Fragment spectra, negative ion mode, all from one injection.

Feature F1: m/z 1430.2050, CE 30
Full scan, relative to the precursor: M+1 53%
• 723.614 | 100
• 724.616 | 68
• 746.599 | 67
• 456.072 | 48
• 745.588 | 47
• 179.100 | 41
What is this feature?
Unassigned. Observed at 1036 s.

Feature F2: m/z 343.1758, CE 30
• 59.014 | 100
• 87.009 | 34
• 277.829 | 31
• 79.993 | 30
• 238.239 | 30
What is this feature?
Ion formula C17H27O7-; adduct and structure open. Observed at 1036 s.
Annotated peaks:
  59.014 C2H3O2-
  87.009 C3H3O3-

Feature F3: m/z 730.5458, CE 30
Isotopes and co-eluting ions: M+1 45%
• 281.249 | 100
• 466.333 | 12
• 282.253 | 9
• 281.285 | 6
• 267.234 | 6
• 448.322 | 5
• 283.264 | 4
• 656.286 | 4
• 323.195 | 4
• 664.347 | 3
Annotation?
Not annotated. Observed at 1037 s.

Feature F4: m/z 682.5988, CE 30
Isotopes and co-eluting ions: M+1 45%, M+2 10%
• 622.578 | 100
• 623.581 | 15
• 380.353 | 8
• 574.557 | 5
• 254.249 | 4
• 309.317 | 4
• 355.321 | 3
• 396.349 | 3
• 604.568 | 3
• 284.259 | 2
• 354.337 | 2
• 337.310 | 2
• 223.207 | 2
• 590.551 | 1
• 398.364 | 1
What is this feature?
Ion formula C41H80NO6-; adduct and structure open. Observed at 1037 s.
Annotated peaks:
  254.249 C16H32NO-
  309.317 C21H41O-
  380.353 C24H46NO2-
  574.557 C38H72NO2-
  622.578 C39H76NO4- (C2H4O2 lost)

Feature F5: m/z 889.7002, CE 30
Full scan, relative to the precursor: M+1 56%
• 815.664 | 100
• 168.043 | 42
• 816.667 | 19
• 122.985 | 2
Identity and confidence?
Lipid SM 42:1;O3 (C47H95N2O7P, [M+CH3COO]-); chains and positions are not fixed. Observed at 1037 s.
Annotated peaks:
  168.043 C4H11NO4P-
  815.664 C46H92N2O7P- (C3H6O2 lost)

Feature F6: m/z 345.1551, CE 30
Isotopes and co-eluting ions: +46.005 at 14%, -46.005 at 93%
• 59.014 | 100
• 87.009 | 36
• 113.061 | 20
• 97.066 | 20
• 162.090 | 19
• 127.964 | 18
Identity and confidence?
Ion formula C16H25O8-; adduct and structure open. Observed at 1037 s.
Annotated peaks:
  59.014 C2H3O2-
  87.009 C3H3O3-
  97.066 C6H9O-
  113.061 C6H9O2-

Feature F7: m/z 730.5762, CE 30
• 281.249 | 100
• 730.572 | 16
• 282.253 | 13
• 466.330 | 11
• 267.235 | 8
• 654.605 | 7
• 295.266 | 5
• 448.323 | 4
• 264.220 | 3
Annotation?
C41H81NO7P-; most likely C41H82NO7P as [M-H]-. No structure assigned. Likely class: Glycerophospholipids. Observed at 1038 s.
Annotated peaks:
  281.249 C18H33O2-
  466.330 C23H49NO6P-
  730.572 precursor

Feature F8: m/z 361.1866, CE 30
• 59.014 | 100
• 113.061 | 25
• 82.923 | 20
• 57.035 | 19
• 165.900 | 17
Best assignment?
Ion formula C17H29O8-; adduct and structure open. Observed at 1038 s.
Annotated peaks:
  57.035 C3H5O-
  59.014 C2H3O2-
  113.061 C6H9O2-

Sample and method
Source: Caenorhabditis elegans
Acquired on: Thermo Orbitrap ID-X Tribrid
Medium: NGM plates with OP50, 51 mM NaCl
Time: day 1 adult
Material: whole worms (day 1 adults)
Method: negative mode lipidomics, C18
Genotype: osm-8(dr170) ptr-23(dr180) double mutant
This injection: sample source: C.Elegans tissue
Title: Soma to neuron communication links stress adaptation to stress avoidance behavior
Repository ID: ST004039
